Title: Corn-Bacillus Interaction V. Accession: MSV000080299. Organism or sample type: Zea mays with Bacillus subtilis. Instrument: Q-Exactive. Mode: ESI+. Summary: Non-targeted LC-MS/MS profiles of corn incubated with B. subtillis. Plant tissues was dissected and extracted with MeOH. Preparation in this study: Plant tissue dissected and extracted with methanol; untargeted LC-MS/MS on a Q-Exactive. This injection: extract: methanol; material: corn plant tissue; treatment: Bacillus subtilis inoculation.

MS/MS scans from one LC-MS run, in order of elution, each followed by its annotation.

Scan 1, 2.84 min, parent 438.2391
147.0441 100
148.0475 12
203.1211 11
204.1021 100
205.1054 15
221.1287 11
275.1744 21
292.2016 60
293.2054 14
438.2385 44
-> Formula C25H31N3O4, ion [M+H]+. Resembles Dicoumaroyl Spermidine (O=C(C=Cc1ccc(O)cc1)NCCCCNCCCNC(=O)C=Cc1ccc(O)cc1) but not peak for peak; possibly an isomer. Compound class: Benzene and substituted derivatives.
Assigned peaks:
  m/z 147.0441 C9H7O2+
  m/z 204.1021 C12H14NO2+
  m/z 221.1287 C12H17N2O2+
  m/z 275.1744 C16H23N2O2+
  m/z 292.2016 C16H26N3O2+
  m/z 438.2385 C25H32N3O4+ (precursor)

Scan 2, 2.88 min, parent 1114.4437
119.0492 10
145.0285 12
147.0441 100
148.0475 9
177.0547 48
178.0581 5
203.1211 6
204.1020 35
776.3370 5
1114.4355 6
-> Not annotated.

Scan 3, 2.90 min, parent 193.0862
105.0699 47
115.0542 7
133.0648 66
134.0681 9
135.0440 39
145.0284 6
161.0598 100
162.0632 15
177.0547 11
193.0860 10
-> Composition C11H13O3+; not identified further. Likely class: Phenols.
Assigned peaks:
  m/z 105.0699 C8H9+ loss of C3H4O3
  m/z 115.0542 C9H7+ loss of C2H6O3
  m/z 133.0648 C9H9O+ loss of C2H4O2
  m/z 135.0440 C8H7O2+ loss of C3H6O
  m/z 145.0284 C9H5O2+ loss of C2H8O
  m/z 161.0598 C10H9O2+ loss of CH4O
  m/z 177.0547 C10H9O3+ loss of CH4
  m/z 193.0860 C11H13O3+ (precursor)

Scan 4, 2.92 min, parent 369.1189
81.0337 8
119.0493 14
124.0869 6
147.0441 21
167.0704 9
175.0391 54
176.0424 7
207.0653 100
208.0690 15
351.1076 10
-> Composition C17H21O9+; not identified further. Likely class: Cinnamic acids and derivatives.
Assigned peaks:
  m/z 81.0337 C5H5O+
  m/z 119.0493 C8H7O+
  m/z 147.0441 C9H7O2+
  m/z 167.0704 C9H11O3+
  m/z 175.0391 C10H7O3+
  m/z 207.0653 C11H11O4+
  m/z 351.1076 C17H19O8+ loss of H2O

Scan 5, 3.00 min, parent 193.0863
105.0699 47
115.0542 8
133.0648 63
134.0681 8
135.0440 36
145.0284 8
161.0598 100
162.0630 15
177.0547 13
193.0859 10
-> Composition C11H13O3+; not identified further. Likely class: Phenols.
Assigned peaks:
  m/z 105.0699 C8H9+ loss of C3H4O3
  m/z 115.0542 C9H7+ loss of C2H6O3
  m/z 133.0648 C9H9O+ loss of C2H4O2
  m/z 135.0440 C8H7O2+ loss of C3H6O
  m/z 145.0284 C9H5O2+ loss of C2H8O
  m/z 161.0598 C10H9O2+ loss of CH4O
  m/z 177.0547 C10H9O3+ loss of CH4
  m/z 193.0859 C11H13O3+ (precursor)

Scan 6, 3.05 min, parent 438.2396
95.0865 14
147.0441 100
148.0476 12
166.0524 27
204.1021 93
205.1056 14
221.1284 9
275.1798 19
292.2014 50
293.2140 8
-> Formula C25H31N3O4, ion [M+H]+. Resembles Dicoumaroyl Spermidine (O=C(C=Cc1ccc(O)cc1)NCCCCNCCCNC(=O)C=Cc1ccc(O)cc1) but not peak for peak; possibly an isomer. Belongs to Benzenoids / Benzene and substituted derivatives.
Assigned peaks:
  m/z 147.0441 C9H7O2+
  m/z 204.1021 C12H14NO2+
  m/z 221.1284 C12H17N2O2+
  m/z 275.1798 C21H23+
  m/z 292.2014 C16H26N3O2+

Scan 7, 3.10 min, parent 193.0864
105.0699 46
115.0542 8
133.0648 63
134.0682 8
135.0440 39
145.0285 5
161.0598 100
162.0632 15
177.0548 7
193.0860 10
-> Composition C11H13O3+; not identified further. Likely class: Phenols.
Assigned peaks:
  m/z 105.0699 C8H9+ loss of C3H4O3
  m/z 115.0542 C9H7+ loss of C2H6O3
  m/z 133.0648 C9H9O+ loss of C2H4O2
  m/z 135.0440 C8H7O2+ loss of C3H6O
  m/z 145.0285 C9H5O2+ loss of C2H8O
  m/z 161.0598 C10H9O2+ loss of CH4O
  m/z 177.0548 C10H9O3+ loss of CH4
  m/z 193.0860 C11H13O3+ (precursor)

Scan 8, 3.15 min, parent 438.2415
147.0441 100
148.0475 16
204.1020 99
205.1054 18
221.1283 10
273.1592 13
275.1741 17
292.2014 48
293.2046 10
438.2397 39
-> Tentative: Dicoumaroyl Spermidine (C25H31N3O4, [M+H]+), C(=Cc1ccc(O)cc1)C(=O)NCCCNCCCCNC(=O)C=Cc1ccc(O)cc1, or a close isomer. Class: Benzene and substituted derivatives.
Assigned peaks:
  m/z 147.0441 C9H7O2+
  m/z 204.1020 C12H14NO2+
  m/z 221.1283 C12H17N2O2+
  m/z 275.1741 C16H23N2O2+
  m/z 292.2014 C16H26N3O2+
  m/z 438.2397 C25H32N3O4+ (precursor)

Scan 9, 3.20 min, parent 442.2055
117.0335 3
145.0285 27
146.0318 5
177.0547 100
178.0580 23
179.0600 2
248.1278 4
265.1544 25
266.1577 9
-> No annotation.

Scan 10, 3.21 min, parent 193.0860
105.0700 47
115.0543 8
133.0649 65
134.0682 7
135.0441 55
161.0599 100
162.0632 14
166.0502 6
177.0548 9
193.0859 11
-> Composition C11H13O3+; not identified further. Likely class: Phenols.
Assigned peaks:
  m/z 105.0700 C8H9+ loss of C3H4O3
  m/z 115.0543 C9H7+ loss of C2H6O3
  m/z 133.0649 C9H9O+ loss of C2H4O2
  m/z 135.0441 C8H7O2+ loss of C3H6O
  m/z 161.0599 C10H9O2+ loss of CH4O
  m/z 177.0548 C10H9O3+ loss of CH4
  m/z 193.0859 C11H13O3+ (precursor)

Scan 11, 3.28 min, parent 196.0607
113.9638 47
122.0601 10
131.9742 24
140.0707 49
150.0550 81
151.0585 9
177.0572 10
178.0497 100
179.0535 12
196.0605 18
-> C9H10NO4+; most likely C9H9NO4 as [M+H]+. No structure assigned.
Assigned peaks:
  m/z 122.0601 C7H8NO+ loss of C2H2O3
  m/z 140.0707 C7H10NO2+ loss of C2O2
  m/z 150.0550 C8H8NO2+ loss of CH2O2
  m/z 178.0497 C9H8NO3+ loss of H2O
  m/z 196.0605 C9H10NO4+ (precursor)
Candidates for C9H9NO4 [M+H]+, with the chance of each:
  2-Hydroxy-7-methoxy-2H-1,4-benzoxazin-3(4H)-one, COc1ccc2c(c1)OC(O)C(=O)N2: 42%
  not listed: 58%

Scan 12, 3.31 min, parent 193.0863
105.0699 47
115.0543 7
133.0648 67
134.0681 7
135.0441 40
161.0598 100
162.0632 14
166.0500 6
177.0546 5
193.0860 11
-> Composition C11H13O3+; not identified further. Likely class: Phenols.
Assigned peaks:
  m/z 105.0699 C8H9+ loss of C3H4O3
  m/z 115.0543 C9H7+ loss of C2H6O3
  m/z 133.0648 C9H9O+ loss of C2H4O2
  m/z 135.0441 C8H7O2+ loss of C3H6O
  m/z 161.0598 C10H9O2+ loss of CH4O
  m/z 177.0546 C10H9O3+ loss of CH4
  m/z 193.0860 C11H13O3+ (precursor)

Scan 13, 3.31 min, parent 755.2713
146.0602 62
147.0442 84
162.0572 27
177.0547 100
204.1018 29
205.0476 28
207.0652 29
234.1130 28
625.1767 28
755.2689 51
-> Unknown.

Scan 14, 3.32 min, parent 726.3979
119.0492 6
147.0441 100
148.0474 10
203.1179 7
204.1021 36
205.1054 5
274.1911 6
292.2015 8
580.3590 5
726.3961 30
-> Unknown.

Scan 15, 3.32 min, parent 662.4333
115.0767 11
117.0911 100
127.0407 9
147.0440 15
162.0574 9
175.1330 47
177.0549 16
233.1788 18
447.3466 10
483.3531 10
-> Unknown.

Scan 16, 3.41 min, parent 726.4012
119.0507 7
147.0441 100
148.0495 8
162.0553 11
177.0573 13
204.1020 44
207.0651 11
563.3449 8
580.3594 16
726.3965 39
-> Unknown.

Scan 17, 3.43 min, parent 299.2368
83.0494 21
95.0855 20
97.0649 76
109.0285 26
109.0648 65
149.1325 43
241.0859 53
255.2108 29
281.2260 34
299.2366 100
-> Composition C21H31O+; not identified further.
Assigned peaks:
  m/z 83.0494 C5H7O+
  m/z 95.0855 C7H11+
  m/z 97.0649 C6H9O+
  m/z 109.0648 C7H9O+
  m/z 149.1325 C11H17+
  m/z 255.2108 C19H27+ loss of C2H4O
  m/z 281.2260 C21H29+ loss of H2O
  m/z 299.2366 C21H31O+ (precursor)
Candidates, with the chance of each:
  CC=C1CCC2C3CCC4=CC(=O)CCC4(C)C3CCC12C as [M+H]+: 9%
  CC=C1CCC2C3CCC4=CC(=O)CCC4(C)C3CC(C)C12 as [M+H]+: 4%
  Calusterone, CC1CC2=CC(=O)CCC2(C)C2CCC3(C)C(CCC3(C)O)C12 as [M+H-H2O]+: 3%
  not listed: 84%

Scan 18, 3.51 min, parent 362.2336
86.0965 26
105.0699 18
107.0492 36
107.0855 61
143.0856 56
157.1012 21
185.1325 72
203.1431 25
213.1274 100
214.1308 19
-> Composition C21H32NO4+; not identified further.
Assigned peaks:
  m/z 86.0965 C5H12N+
  m/z 105.0699 C8H9+
  m/z 107.0492 C7H7O+
  m/z 107.0855 C8H11+
  m/z 143.0856 C11H11+
  m/z 157.1012 C12H13+
  m/z 185.1325 C14H17+
  m/z 203.1431 C14H19O+
  m/z 213.1274 C15H17O+

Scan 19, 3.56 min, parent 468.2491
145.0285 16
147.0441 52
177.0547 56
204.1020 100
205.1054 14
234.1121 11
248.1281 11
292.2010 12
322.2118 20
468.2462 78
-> Level 3: related to the [M+H]+ ion of Caffeoyl,feruloyl-spermidine, COc1cc(C=CC(=O)NCCCCNCCCNC(=O)C=Cc2ccc(O)c(O)c2)ccc1O, with -O (-15.9949 Da). So [M+H]+ of C26H33N3O5. Reads as one oxygen fewer (a deoxy form). The scaffold is a hypothesis.
Assigned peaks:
  m/z 147.0441 C9H7O2+
  m/z 177.0547 C10H9O3+
  m/z 204.1020 C12H14NO2+
  m/z 248.1281 C14H18NO3+
  m/z 292.2010 C16H26N3O2+
  m/z 322.2118 C17H28N3O3+
  m/z 468.2462 C26H34N3O5+ (precursor)

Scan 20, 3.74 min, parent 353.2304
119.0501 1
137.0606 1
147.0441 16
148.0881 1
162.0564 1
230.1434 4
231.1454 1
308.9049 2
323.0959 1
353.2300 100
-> Unassigned.

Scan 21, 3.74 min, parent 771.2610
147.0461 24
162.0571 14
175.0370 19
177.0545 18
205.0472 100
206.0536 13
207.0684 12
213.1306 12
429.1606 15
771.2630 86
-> No annotation.

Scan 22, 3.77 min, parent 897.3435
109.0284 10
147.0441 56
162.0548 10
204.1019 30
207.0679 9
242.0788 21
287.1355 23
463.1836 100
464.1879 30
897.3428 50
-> No confident match or formula.

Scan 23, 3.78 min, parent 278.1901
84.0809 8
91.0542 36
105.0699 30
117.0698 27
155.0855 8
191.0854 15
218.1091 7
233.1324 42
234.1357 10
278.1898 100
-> Putatively Amitriptyline (C20H23N, [M+H]+): CN(C)CCC=C1c2ccccc2CCc2ccccc21. (Dibenzocycloheptenes).
Assigned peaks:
  m/z 84.0809 C5H10N+
  m/z 91.0542 C7H7+ benzyl/tropylium
  m/z 105.0699 C8H9+
  m/z 117.0698 C9H9+
  m/z 155.0855 C12H11+
  m/z 191.0854 C15H11+ loss of C5H13N
  m/z 218.1091 C17H14+•
  m/z 233.1324 C18H17+ loss of C2H7N
  m/z 278.1898 C20H24N+ (precursor)

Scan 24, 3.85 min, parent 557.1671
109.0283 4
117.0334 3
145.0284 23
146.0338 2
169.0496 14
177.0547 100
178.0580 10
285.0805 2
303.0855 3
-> Composition C28H29O12+; not identified further. Likely class: Cinnamic acids and derivatives.
Assigned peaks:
  m/z 145.0284 C9H5O2+
  m/z 169.0496 C8H9O4+
  m/z 177.0547 C10H9O3+

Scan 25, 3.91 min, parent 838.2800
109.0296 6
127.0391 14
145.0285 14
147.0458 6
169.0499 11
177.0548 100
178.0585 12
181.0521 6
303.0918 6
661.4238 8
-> Smiglaside C (Not validated), COc1cc(C=CC(=O)OCC2OC(CO)(OC3OC(COC(C)=O)C(OC(C)=O)C(O)C3OC(C)=O)C(OC(=O)C=Cc3ccc(O)c(OC)c3)C2O)ccc1O or a close isomer (C38H44O20, [M+NH4]+). Likely class: Carboxylic acids and derivatives.
Assigned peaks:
  m/z 127.0391 C6H7O3+
  m/z 145.0285 C9H5O2+
  m/z 169.0499 C8H9O4+
  m/z 177.0548 C10H9O3+
  m/z 303.0918 C9H19O11+
Candidates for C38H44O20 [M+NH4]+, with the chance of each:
  Smiglaside C (Not validated), COc1cc(C=CC(=O)OCC2OC(CO)(OC3OC(COC(C)=O)C(OC(C)=O)C(O)C3OC(C)=O)C(OC(=O)C=Cc3ccc(O)c(OC)c3)C2O)ccc1O: 33%
  COc1cc(C=CC(=O)OCC2OC(COC(C)=O)(OC3OC(COC(C)=O)C(O)C(O)C3O)C(OC(=O)C=Cc3ccc(O)c(OC)c3)C2OC(C)=O)ccc1O: 3%
  not listed: 64%

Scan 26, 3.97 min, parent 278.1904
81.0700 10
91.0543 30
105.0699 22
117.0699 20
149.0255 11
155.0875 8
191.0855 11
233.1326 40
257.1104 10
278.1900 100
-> Composition C20H24N+; not identified further. Likely class: Dibenzocycloheptenes.
Assigned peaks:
  m/z 81.0700 C6H9+
  m/z 91.0543 C7H7+
  m/z 105.0699 C8H9+
  m/z 117.0699 C9H9+
  m/z 191.0855 C15H11+ loss of C5H13N
  m/z 233.1326 C18H17+ loss of C2H7N
  m/z 278.1900 C20H24N+ (precursor)

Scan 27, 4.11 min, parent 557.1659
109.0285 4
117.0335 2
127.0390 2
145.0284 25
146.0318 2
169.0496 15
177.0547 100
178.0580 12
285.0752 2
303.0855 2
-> Composition C28H29O12+; not identified further. Likely class: Cinnamic acids and derivatives.
Assigned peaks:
  m/z 145.0284 C9H5O2+
  m/z 169.0496 C8H9O4+
  m/z 177.0547 C10H9O3+

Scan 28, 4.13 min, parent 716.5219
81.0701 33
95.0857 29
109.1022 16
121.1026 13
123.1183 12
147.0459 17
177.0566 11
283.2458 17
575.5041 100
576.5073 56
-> Lipid: PE 34:2 (C39H74NO8P, [M+H]+).
Assigned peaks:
  m/z 81.0701 C6H9+
  m/z 95.0857 C7H11+
  m/z 109.1022 C8H13+
  m/z 177.0566 C13H7N+•
  m/z 575.5041 C37H67O4+

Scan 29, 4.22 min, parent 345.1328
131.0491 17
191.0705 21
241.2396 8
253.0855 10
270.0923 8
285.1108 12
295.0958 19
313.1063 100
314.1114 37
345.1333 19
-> Composition C19H21O6+; not identified further.
Assigned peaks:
  m/z 131.0491 C9H7O+
  m/z 191.0705 C11H11O3+
  m/z 253.0855 C16H13O3+ loss of C3H8O3
  m/z 285.1108 C17H17O4+ loss of C2H4O2
  m/z 295.0958 C18H15O4+ loss of CH6O2
  m/z 313.1063 C18H17O5+ loss of CH4O
  m/z 345.1333 C19H21O6+ (precursor)

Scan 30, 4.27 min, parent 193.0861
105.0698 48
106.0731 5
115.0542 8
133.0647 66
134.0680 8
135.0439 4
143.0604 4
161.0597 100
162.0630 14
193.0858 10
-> Composition C11H13O3+; not identified further. Likely class: Phenols.
Assigned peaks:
  m/z 105.0698 C8H9+ loss of C3H4O3
  m/z 115.0542 C9H7+ loss of C2H6O3
  m/z 133.0647 C9H9O+ loss of C2H4O2
  m/z 135.0439 C8H7O2+ loss of C3H6O
  m/z 161.0597 C10H9O2+ loss of CH4O
  m/z 193.0858 C11H13O3+ (precursor)

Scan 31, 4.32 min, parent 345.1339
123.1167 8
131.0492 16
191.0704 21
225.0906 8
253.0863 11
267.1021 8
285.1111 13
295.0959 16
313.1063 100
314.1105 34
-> Composition C19H21O6+; not identified further.
Assigned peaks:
  m/z 123.1167 C9H15+
  m/z 131.0492 C9H7O+
  m/z 191.0704 C11H11O3+
  m/z 225.0906 C15H13O2+
  m/z 253.0863 C16H13O3+ loss of C3H8O3
  m/z 267.1021 C17H15O3+ loss of C2H6O3
  m/z 285.1111 C17H17O4+ loss of C2H4O2
  m/z 295.0959 C18H15O4+ loss of CH6O2
  m/z 313.1063 C18H17O5+ loss of CH4O

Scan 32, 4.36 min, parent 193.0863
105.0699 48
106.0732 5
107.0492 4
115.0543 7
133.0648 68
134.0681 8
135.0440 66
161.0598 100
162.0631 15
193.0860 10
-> Composition C11H13O3+; not identified further. Likely class: Phenols.
Assigned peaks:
  m/z 105.0699 C8H9+ loss of C3H4O3
  m/z 115.0543 C9H7+ loss of C2H6O3
  m/z 133.0648 C9H9O+ loss of C2H4O2
  m/z 135.0440 C8H7O2+ loss of C3H6O
  m/z 161.0598 C10H9O2+ loss of CH4O
  m/z 193.0860 C11H13O3+ (precursor)

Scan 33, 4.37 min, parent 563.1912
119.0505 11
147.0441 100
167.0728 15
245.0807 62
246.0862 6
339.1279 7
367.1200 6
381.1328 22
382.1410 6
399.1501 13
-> Composition C31H31O10+; not identified further.
Assigned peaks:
  m/z 147.0441 C9H7O2+
  m/z 245.0807 C14H13O4+
  m/z 381.1328 C22H21O6+
Candidates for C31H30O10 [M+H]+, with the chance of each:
  COC(=O)C=Cc1cc(OC)c2c(c1)C(COC(=O)C=Cc1ccc(O)cc1)C(c1cc(OC)c(O)c(OC)c1)O2 (in silico): 8%
  COc1cc(C=C(C=O)C(=Cc2cc(OC)c(O)c(OC)c2)COC(=O)C=Cc2ccc(O)cc2)cc(OC)c1O (in silico): 6%
  not listed: 86%

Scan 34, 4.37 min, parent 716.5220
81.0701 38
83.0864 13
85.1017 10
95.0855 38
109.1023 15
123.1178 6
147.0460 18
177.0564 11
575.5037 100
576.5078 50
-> Fragments are those of a phosphatidylethanolamine. Mass fits PE 34:2, C39H74NO8P, as [M+H]+. Sum composition; the individual chains are not resolved.
Assigned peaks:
  m/z 81.0701 C6H9+
  m/z 83.0864 C6H11+
  m/z 85.1017 C6H13+
  m/z 95.0855 C7H11+
  m/z 123.1178 C9H15+
  m/z 177.0564 C13H7N+•
  m/z 575.5037 C37H67O4+

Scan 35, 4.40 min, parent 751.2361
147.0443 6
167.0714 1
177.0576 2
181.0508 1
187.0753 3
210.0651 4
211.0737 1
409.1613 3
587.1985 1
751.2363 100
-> C40H40NaO13+; most likely C40H40O13 as [M+Na]+. No structure assigned. Another ion of the same compound would help confirm this.
Assigned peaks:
  m/z 147.0443 C9H7O2+
  m/z 187.0753 C12H11O2+
  m/z 210.0651 C12H11NaO2+•
  m/z 211.0737 C12H12NaO2+
  m/z 409.1613 C22H26NaO6+
  m/z 751.2363 C40H40NaO13+ (precursor)

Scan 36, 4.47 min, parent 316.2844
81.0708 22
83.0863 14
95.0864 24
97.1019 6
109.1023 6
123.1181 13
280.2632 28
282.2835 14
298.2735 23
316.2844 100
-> Composition C18H38NO3+; not identified further.
Assigned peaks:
  m/z 81.0708 C6H9+
  m/z 83.0863 C6H11+
  m/z 95.0864 C7H11+
  m/z 97.1019 C7H13+
  m/z 280.2632 C18H34NO+ loss of 2 H2O
  m/z 298.2735 C18H36NO2+ loss of H2O
  m/z 316.2844 C18H38NO3+ (precursor)

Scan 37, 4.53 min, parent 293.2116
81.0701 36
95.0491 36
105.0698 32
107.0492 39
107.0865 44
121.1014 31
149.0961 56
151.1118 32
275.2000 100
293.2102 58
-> Composition C18H29O3+; not identified further. Likely class: Fatty Acyls.
Assigned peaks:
  m/z 81.0701 C6H9+
  m/z 95.0491 C6H7O+
  m/z 105.0698 C8H9+
  m/z 107.0492 C7H7O+
  m/z 107.0865 C8H11+
  m/z 121.1014 C9H13+
  m/z 149.0961 C10H13O+
  m/z 151.1118 C10H15O+
  m/z 275.2000 C18H27O2+ loss of H2O
  m/z 293.2102 C18H29O3+ (precursor)

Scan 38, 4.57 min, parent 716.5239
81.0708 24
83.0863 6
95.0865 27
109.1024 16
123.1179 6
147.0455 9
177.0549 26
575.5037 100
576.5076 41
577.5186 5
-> Level 3: PE 34:2 | C39H74NO8P | [M+H]+.
Assigned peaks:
  m/z 81.0708 C6H9+
  m/z 83.0863 C6H11+
  m/z 95.0865 C7H11+
  m/z 177.0549 C10H9O3+
  m/z 575.5037 C37H67O4+
  m/z 577.5186 C37H69O4+
